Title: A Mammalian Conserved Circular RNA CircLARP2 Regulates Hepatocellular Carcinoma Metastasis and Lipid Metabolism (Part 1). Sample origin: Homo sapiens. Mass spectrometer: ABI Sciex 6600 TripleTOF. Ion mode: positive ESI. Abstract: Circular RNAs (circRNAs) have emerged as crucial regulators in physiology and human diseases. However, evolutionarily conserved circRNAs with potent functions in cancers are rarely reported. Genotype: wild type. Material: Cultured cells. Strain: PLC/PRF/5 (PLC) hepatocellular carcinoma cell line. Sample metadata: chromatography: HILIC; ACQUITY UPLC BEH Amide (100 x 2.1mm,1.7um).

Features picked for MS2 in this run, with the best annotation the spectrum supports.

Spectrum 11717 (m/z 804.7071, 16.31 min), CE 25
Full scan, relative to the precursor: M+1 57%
{81.0702, 15} [C6H9+]
{95.0858, 19} [C7H11+]
{184.0729, 100}
{505.4241, 31} [C32H57O4+]
{507.4406, 30} [C32H59O4+]
{519.4394, 28}
{533.4552, 63} [C34H61O4+]
{547.4712, 27} [C35H63O4+]
{561.4858, 27}
{589.5174, 19}
Which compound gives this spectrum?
Lipid: TG 47:3 (C50H90O6, [M+NH4]+).

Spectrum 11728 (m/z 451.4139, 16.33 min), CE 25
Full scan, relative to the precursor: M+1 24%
{81.0703, 7} [C6H9+]
{83.0859, 10} [C6H11+]
{85.1016, 3} [C6H13+]
{95.0858, 9} [C7H11+]
{97.1014, 10} [C7H13+]
{109.1013, 7} [C8H13+]
{111.1170, 5} [C8H15+]
{123.1168, 3} [C9H15+]
{377.3772, 6} [C26H49O+ loss of C3H6O2]
{451.4137, 100} [precursor]
Identity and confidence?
Composition C29H55O3+; not identified further. Class: Glycerolipids.

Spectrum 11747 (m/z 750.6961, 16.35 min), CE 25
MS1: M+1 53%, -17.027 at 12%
{81.0704, 9} [C6H9+]
{88.1124, 17}
{95.0857, 10} [C7H11+]
{97.1015, 9} [C7H13+]
{184.0733, 8}
{339.2886, 100} [C21H39O3+]
{377.3777, 8} [C26H49O+]
{451.4137, 87} [C29H55O3+]
{522.5226, 14}
{715.6581, 83} [C47H87O4+ loss of H2O + NH3]
Annotation?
Composition C47H92NO5+; not identified further. Class: Glycerolipids.

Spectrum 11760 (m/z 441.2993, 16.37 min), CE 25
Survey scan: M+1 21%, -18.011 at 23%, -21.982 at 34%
{81.0703, 5} [C6H9+]
{95.0857, 7} [C7H11+]
{109.1013, 7} [C8H13+]
{123.1168, 6} [C9H15+]
{149.1320, 5} [C11H17+]
{181.0853, 5} [C10H13O3+]
{189.1633, 6} [C14H21+]
{197.0804, 100} [C10H13O4+]
{409.2728, 7} [C27H37O3+ loss of CH4O]
{441.2985, 39} [precursor]
Which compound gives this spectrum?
Best ion formula, uncertain: C28H41O4+.

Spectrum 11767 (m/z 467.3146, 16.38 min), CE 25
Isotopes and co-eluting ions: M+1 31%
{81.0703, 5} [C6H9+]
{95.0858, 9} [C7H11+]
{109.1013, 9} [C8H13+]
{147.1165, 6} [C11H15+]
{149.1322, 6} [C11H17+]
{161.1324, 5} [C12H17+]
{197.0804, 100} [C10H13O4+]
{215.1788, 7} [C16H23+]
{237.1114, 6} [C13H17O4+]
{467.3147, 46} [precursor]
What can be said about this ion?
Composition C30H43O4+; not identified further.

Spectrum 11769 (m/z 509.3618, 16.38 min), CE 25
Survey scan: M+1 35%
{81.0702, 4} [C6H9+]
{95.0858, 7} [C7H11+]
{109.1013, 6} [C8H13+]
{135.1166, 5} [C10H15+]
{149.1323, 7} [C11H17+]
{163.1479, 5} [C12H19+]
{177.1633, 5} [C13H21+]
{197.0804, 100} [C10H13O4+]
{237.1112, 5}
{509.3619, 44} [precursor]
What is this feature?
Best ion formula, uncertain: C33H49O4+.

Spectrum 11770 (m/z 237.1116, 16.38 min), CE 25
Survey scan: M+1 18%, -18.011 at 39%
{121.0648, 2} [C8H9O+ loss of C5H8O3]
{149.0957, 2} [C10H13O+ loss of C3H4O3]
{173.0594, 6} [C11H9O2+ loss of C2H8O2]
{177.0905, 5} [C11H13O2+ loss of C2H4O2]
{187.0748, 2} [C12H11O2+ loss of CH6O2]
{195.1012, 4} [C11H15O3+ loss of C2H2O]
{204.0776, 3}
{205.0855, 36} [C12H13O3+ loss of CH4O]
{222.0879, 4} [C12H14O4+•]
{237.1113, 100} [precursor]
What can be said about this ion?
Composition C13H17O4+; not identified further. Class: Benzopyrans.

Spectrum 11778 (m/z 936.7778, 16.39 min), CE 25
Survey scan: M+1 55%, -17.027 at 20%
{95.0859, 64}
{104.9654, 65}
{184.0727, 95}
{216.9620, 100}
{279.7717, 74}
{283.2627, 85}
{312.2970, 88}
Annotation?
Unknown.

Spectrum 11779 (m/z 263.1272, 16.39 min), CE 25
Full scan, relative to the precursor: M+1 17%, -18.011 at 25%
{171.0801, 6} [C12H11O+ loss of C3H8O3]
{175.1113, 6} [C12H15O+ loss of C3H4O3]
{189.0906, 19} [C12H13O2+ loss of C3H6O2]
{199.0751, 14} [C13H11O2+ loss of C2H8O2]
{203.1062, 24} [C13H15O2+ loss of C2H4O2]
{208.0726, 9} [C11H12O4+•]
{221.1166, 13} [C13H17O3+ loss of C2H2O]
{231.1011, 63} [C14H15O3+ loss of CH4O]
{235.1323, 9} [C14H19O3+ loss of CO]
{263.1273, 100} [precursor]
Best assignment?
Composition C15H19O4+; not identified further. Class: Prenol lipids.

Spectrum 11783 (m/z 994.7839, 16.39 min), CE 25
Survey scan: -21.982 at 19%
{81.0703, 19} [C6H9+]
{91.0545, 14} [C7H7+]
{93.0702, 14} [C7H9+]
{95.0858, 19} [C7H11+]
{119.0855, 12} [C9H11+]
{121.1012, 14} [C9H13+]
{131.0854, 15} [C10H11+]
{184.0729, 15}
{649.5175, 100} [C43H69O4+]
{695.5022, 13} [C47H67O4+]
Best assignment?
[M+NH4]+ of TG 62:13, C65H100O6 (rule-based lipid annotation).

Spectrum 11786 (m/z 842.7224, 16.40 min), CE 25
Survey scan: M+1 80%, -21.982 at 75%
{81.0703, 30} [C6H9+]
{95.0857, 37} [C7H11+]
{109.1012, 21} [C8H13+]
{121.1010, 26} [C9H13+]
{184.0729, 67}
{233.1894, 22} [C16H25O+]
{311.2574, 23} [C19H35O3+]
{521.4556, 100} [C33H61O4+]
{571.4708, 34} [C37H63O4+]
{575.5022, 89} [C37H67O4+]
Annotation?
Lipid: TG 50:5 (C53H92O6, [M+NH4]+).

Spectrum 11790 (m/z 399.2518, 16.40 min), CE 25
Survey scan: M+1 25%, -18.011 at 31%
{95.0857, 6} [C7H11+]
{147.1166, 6} [C11H15+]
{149.1323, 8} [C11H17+]
{189.1634, 8} [C14H21+]
{197.0804, 100} [C10H13O4+]
{215.1790, 8} [C16H23+ loss of C9H12O4]
{237.1114, 9} [C13H17O4+ loss of C12H18]
{367.2256, 15}
{381.2412, 10}
{399.2520, 65} [precursor]
Best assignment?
Composition C25H35O4+; not identified further.

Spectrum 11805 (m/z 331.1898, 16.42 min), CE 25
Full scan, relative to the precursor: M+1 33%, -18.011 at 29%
{95.0858, 8} [C7H11+]
{109.1012, 8} [C8H13+]
{147.1166, 8} [C11H15+ loss of C9H12O4]
{197.0804, 43} [C10H13O4+ loss of C10H14]
{235.0961, 10} [C13H15O4+ loss of C7H12]
{261.1119, 9} [C15H17O4+ loss of C5H10]
{275.1273, 10} [C16H19O4+ loss of C4H8]
{299.1636, 28} [C19H23O3+ loss of CH4O]
{313.1790, 14} [C20H25O3+ loss of H2O]
{331.1895, 100} [precursor]
Annotation?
Composition C20H27O4+; not identified further.

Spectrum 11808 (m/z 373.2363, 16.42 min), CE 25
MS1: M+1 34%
{109.1012, 7} [C8H13+]
{123.1168, 8} [C9H15+]
{181.0853, 8} [C10H13O3+ loss of C13H20O]
{197.0804, 100} [C10H13O4+ loss of C13H20]
{237.1114, 8} [C13H17O4+ loss of C10H16]
{323.1993, 8}
{327.2312, 7} [C22H31O2+ loss of CH2O2]
{341.2100, 17}
{355.2258, 14}
{373.2361, 48} [precursor]
What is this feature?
Composition C23H33O4+; not identified further.
Ranked candidates for C23H32O4 [M+H]+: Metachromin T, COc1cc(OC)c2c(c1O)C=CC(C)(CCC1(C)CCC=C(C)C1C)O2, p=5% | CC=C(CC1=C(C)C(=O)C(OC)=C(OC)C1=O)CC(C)(C)CC=C1CC1C, p=4% | COC1=CC(=O)C(OC)=C(CC2(C)C(C)CCC3(C)C(C)=CCCC32)C1=O, p=3% | not listed, p=88%

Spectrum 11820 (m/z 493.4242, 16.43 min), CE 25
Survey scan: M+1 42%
{81.0703, 16} [C6H9+]
{83.0859, 13} [C6H11+]
{85.1016, 9} [C6H13+]
{95.0858, 26} [C7H11+]
{97.1014, 10} [C7H13+]
{109.1013, 17} [C8H13+]
{121.1012, 9} [C9H13+]
{135.1166, 9} [C10H15+]
{183.1740, 14} [C12H23O+]
{493.4239, 100} [precursor]
What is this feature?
Composition C31H57O4+; not identified further. Class: Glycerolipids.

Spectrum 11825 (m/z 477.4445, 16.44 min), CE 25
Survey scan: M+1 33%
{81.0703, 11} [C6H9+]
{95.0858, 15} [C7H11+]
{109.1012, 14} [C8H13+]
{121.1011, 7} [C9H13+]
{123.1168, 11} [C9H15+]
{135.1166, 9} [C10H15+]
{149.1322, 11} [C11H17+]
{163.1478, 8} [C12H19+]
{189.1634, 7} [C14H21+]
{477.4442, 100} [precursor]
Which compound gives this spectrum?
Formula only (level 4): ion C35H57+; adduct uncertain.

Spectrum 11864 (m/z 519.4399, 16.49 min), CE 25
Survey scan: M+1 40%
{81.0703, 19} [C6H9+]
{83.0859, 15} [C6H11+]
{95.0858, 20} [C7H11+]
{97.1014, 12} [C7H13+]
{109.1012, 18} [C8H13+]
{121.1011, 19} [C9H13+]
{123.1168, 9} [C9H15+]
{135.1165, 14} [C10H15+]
{209.1895, 7} [C14H25O+]
{519.4393, 100} [precursor]
Best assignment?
Composition C33H59O4+; not identified further. Class: Glycerolipids.

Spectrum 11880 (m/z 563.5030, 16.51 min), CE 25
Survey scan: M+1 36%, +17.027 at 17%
{81.0703, 16} [C6H9+]
{83.0859, 15} [C6H11+]
{85.1016, 9} [C6H13+]
{95.0858, 22} [C7H11+]
{97.1014, 12} [C7H13+]
{109.1013, 14} [C8H13+]
{121.1012, 7} [C9H13+]
{123.1168, 8} [C9H15+]
{135.1166, 7} [C10H15+]
{563.5009, 100} [precursor]
What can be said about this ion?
C36H67O4+; most likely C36H68O5 as [M+H-H2O]+. No structure assigned. Class: Glycerolipids.

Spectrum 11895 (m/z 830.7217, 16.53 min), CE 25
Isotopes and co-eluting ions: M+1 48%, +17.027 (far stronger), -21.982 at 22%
{81.0702, 11} [C6H9+]
{95.0858, 13} [C7H11+]
{121.1012, 9} [C9H13+]
{184.0730, 100}
{521.4543, 14}
{531.4395, 10} [C34H59O4+]
{545.4563, 9} [C35H61O4+]
{559.4720, 17} [C36H63O4+]
{561.4865, 20} [C36H65O4+]
{575.5023, 38} [C37H67O4+]
Identity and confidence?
triacylglycerol; TG 49:4; C52H92O6; [M+NH4]+.

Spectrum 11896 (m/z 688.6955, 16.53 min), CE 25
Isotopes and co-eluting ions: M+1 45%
{264.2680, 39} [C18H34N+]
{280.2989, 11}
{282.2781, 6}
{292.2991, 100} [C20H38N+]
{308.3304, 9}
{310.3097, 14} [C20H40NO+]
{320.3305, 78} [C22H42N+]
{338.3409, 12} [C22H44NO+]
{670.6831, 9}
{688.6991, 27} [precursor]
Which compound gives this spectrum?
Fragments are those of a ceramide. Mass fits Cer 46:1;O2, C46H91NO3, as [M+H-H2O]+.

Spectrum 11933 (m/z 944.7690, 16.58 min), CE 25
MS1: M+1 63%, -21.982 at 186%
{81.0703, 34} [C6H9+]
{91.0546, 36} [C7H7+]
{95.0858, 41} [C7H11+]
{105.0701, 31} [C8H9+]
{119.0856, 41} [C9H11+]
{133.1011, 33} [C10H13+]
{203.1791, 52} [C15H23+]
{313.2732, 96} [C19H37O3+]
{599.5020, 89} [C39H67O4+]
{623.5021, 100} [C41H67O4+]
Best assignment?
Best ion formula, uncertain: C61H102NO6+.

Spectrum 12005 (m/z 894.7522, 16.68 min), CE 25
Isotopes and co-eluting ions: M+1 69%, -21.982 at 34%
{81.0703, 11} [C6H9+]
{83.0860, 7} [C6H11+]
{95.0858, 16} [C7H11+]
{109.1012, 9} [C8H13+]
{121.1012, 9} [C9H13+]
{549.4867, 100} [C35H65O4+]
{595.4702, 7}
{621.4858, 14}
{623.5019, 13} [C41H67O4+]
{649.5177, 7} [C43H69O4+]
Annotation?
Level 3: TG 54:7 | C57H96O6 | [M+NH4]+.

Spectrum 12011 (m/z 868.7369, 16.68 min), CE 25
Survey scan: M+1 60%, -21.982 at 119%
{81.0703, 12} [C6H9+]
{83.0859, 7} [C6H11+]
{85.1016, 8} [C6H13+]
{95.0858, 17} [C7H11+]
{109.1013, 11} [C8H13+]
{211.2053, 9} [C14H27O+]
{239.2370, 7} [C16H31O+]
{523.4711, 100} [C33H63O4+]
{595.4705, 21}
{623.5027, 21} [C41H67O4+]
Best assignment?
Best ion formula, uncertain: C55H98NO6+.

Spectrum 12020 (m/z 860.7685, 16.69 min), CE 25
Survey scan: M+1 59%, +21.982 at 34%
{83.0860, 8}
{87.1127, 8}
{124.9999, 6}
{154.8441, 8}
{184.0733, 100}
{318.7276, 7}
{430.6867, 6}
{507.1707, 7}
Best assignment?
Unknown.

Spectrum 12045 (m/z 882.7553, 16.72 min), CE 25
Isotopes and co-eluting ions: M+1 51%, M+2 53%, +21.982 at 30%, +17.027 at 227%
{81.0703, 34} [C6H9+]
{95.0857, 46} [C7H11+]
{109.1013, 29} [C8H13+]
{121.1010, 25} [C9H13+]
{184.0730, 23}
{197.0806, 40} [C10H13O4+]
{549.4869, 28} [C35H65O4+]
{561.4882, 32} [C36H65O4+]
{563.5017, 100}
{609.4864, 23} [C40H65O4+]
Annotation?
Lipid: TG 53:6 (C56H96O6, [M+NH4]+).

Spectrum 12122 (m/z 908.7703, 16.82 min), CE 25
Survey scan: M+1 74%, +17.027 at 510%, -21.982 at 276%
{81.0703, 20} [C6H9+]
{83.0859, 13} [C6H11+]
{95.0858, 26} [C7H11+]
{97.1014, 12} [C7H13+]
{109.1013, 15} [C8H13+]
{121.1012, 12} [C9H13+]
{135.1164, 10} [C10H15+]
{563.5021, 100} [C36H67O4+]
{609.4855, 14}
{649.5182, 11} [C43H69O4+]
What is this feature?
C58H102NO6+; most likely C58H98O6 as [M+NH4]+. No structure assigned. Class: Glycerolipids.

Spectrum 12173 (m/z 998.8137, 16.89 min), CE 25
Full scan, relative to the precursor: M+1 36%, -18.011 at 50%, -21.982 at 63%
{81.0703, 14} [C6H9+]
{91.0546, 14} [C7H7+]
{95.0858, 16} [C7H11+]
{119.0856, 11} [C9H11+]
{121.1013, 10} [C9H13+]
{131.0854, 10} [C10H11+]
{133.1011, 10} [C10H13+]
{184.0730, 100}
{185.0766, 10}
{653.5482, 39}
Best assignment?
Level 3: TG 62:11 | C65H104O6 | [M+NH4]+. Only the total of carbons and double bonds is known.

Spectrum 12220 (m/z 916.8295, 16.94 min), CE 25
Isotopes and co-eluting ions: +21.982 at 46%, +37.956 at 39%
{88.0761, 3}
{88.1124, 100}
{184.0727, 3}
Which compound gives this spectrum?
Composition C58H110NO6+; not identified further. Class: Glycerolipids.

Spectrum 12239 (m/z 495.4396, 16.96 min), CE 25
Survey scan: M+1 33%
{81.0703, 11} [C6H9+]
{83.0859, 9} [C6H11+]
{85.1015, 16} [C6H13+]
{95.0858, 26} [C7H11+]
{97.1015, 7} [C7H13+]
{109.1012, 19} [C8H13+]
{123.1167, 8} [C9H15+]
{183.1741, 11} [C12H23O+]
{211.2052, 11} [C14H27O+]
{495.4397, 100} [precursor]
Best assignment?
Best ion formula, uncertain: C31H59O4+.

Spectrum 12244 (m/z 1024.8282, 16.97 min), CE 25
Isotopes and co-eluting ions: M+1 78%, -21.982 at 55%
{81.0702, 8} [C6H9+]
{91.0545, 6} [C7H7+]
{93.0702, 7} [C7H9+]
{95.0858, 9} [C7H11+]
{109.1013, 6} [C8H13+]
{121.1010, 7} [C9H13+]
{184.0729, 100} [C9H12O4+•]
{185.0765, 9}
{649.5171, 9}
{679.5644, 25} [C45H75O4+]
Which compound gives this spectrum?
Level 4: C67H106O6 | [M+NH4]+.

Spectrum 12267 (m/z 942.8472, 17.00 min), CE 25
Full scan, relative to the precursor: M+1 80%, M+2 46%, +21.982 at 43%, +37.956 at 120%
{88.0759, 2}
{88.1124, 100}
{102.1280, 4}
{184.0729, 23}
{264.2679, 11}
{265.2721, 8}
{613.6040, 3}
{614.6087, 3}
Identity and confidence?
Unassigned.

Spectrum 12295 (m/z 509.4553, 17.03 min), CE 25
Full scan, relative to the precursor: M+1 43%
{81.0703, 15} [C6H9+]
{83.0859, 11} [C6H11+]
{85.1015, 9} [C6H13+]
{95.0858, 23} [C7H11+]
{97.1014, 11} [C7H13+]
{109.1013, 18} [C8H13+]
{111.1168, 5} [C8H15+]
{123.1167, 11} [C9H15+]
{211.2052, 6} [C14H27O+]
{509.4551, 100} [precursor]
Which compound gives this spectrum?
Best ion formula, uncertain: C32H61O4+.

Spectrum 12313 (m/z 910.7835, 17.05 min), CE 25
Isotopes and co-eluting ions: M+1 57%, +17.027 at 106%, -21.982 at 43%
{81.0703, 59} [C6H9+]
{95.0858, 66} [C7H11+]
{121.1012, 37} [C9H13+]
{339.2896, 41} [C21H39O3+]
{563.5019, 77}
{577.5180, 75} [C37H69O4+]
{589.5178, 100} [C38H69O4+]
{611.5016, 73}
{625.5184, 46} [C41H69O4+]
{637.5173, 58}
Best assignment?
triacylglycerol; TG 55:6; C58H100O6; [M+NH4]+.

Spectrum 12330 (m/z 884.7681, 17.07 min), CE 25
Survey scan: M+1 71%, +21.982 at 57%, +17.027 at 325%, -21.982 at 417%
{81.0702, 22} [C6H9+]
{95.0858, 29} [C7H11+]
{109.1012, 19} [C8H13+]
{121.1011, 16} [C9H13+]
{203.1791, 24} [C15H23+]
{269.2260, 14} [C20H29+]
{313.2743, 23} [C19H37O3+]
{551.5034, 18} [C35H67O4+]
{563.5021, 100} [C36H67O4+]
{611.5029, 28} [C40H67O4+]
Annotation?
Level 3: TG 53:5 | C56H98O6 | [M+NH4]+.

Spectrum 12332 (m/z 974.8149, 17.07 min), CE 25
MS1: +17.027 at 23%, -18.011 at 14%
{81.0703, 44} [C6H9+]
{93.0702, 24} [C7H9+]
{95.0858, 49} [C7H11+]
{109.1013, 30} [C8H13+]
{121.1011, 29} [C9H13+]
{133.1010, 22} [C10H13+]
{601.5165, 22}
{629.5492, 100} [C41H73O4+]
{653.5496, 31} [C43H73O4+]
{675.5336, 26} [C45H71O4+]
What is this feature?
triacylglycerol; TG 60:9; C63H104O6; [M+NH4]+.

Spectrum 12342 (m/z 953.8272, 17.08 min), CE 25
{81.0704, 9} [C6H9+]
{95.0858, 13} [C7H11+]
{109.1013, 7} [C8H13+]
{121.1012, 7} [C9H13+]
{265.2526, 7} [C18H33O+]
{351.2284, 29} [C19H31N2O4+]
{603.5331, 34} [C39H71O4+]
{625.5152, 52} [C36H69N2O6+]
{649.5184, 30}
{671.4998, 100} [C40H67N2O6+]
Identity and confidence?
Composition C60H109N2O6+; not identified further. This ion alone may not settle the call.

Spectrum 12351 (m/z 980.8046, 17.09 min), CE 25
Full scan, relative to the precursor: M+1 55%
{79.0557, 12}
{81.0714, 11}
{91.0558, 18}
{93.0714, 13}
{95.0870, 12}
{102.1293, 10}
{119.0855, 13} [C9H11+]
{131.0853, 15} [C10H11+]
{385.2720, 14}
{723.5331, 100} [C49H71O4+]
Annotation?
Composition C65H106NO5+; not identified further. This ion alone may not settle the call.

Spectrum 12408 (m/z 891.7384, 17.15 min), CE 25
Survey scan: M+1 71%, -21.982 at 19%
{81.0703, 1} [C6H9+]
{95.0856, 1} [C7H11+]
{587.5015, 3} [C36H68NaO4+]
{589.5172, 2} [C36H70NaO4+]
{601.5184, 2}
{609.4839, 6} [C38H66NaO4+]
{611.4995, 4} [C38H68NaO4+]
{623.5004, 4} [C39H68NaO4+]
{637.5144, 1}
{891.7379, 100} [precursor]
Annotation?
C56H100NaO6+; most likely C56H100O6 as [M+Na]+. No structure assigned. Class: Glycerolipids.
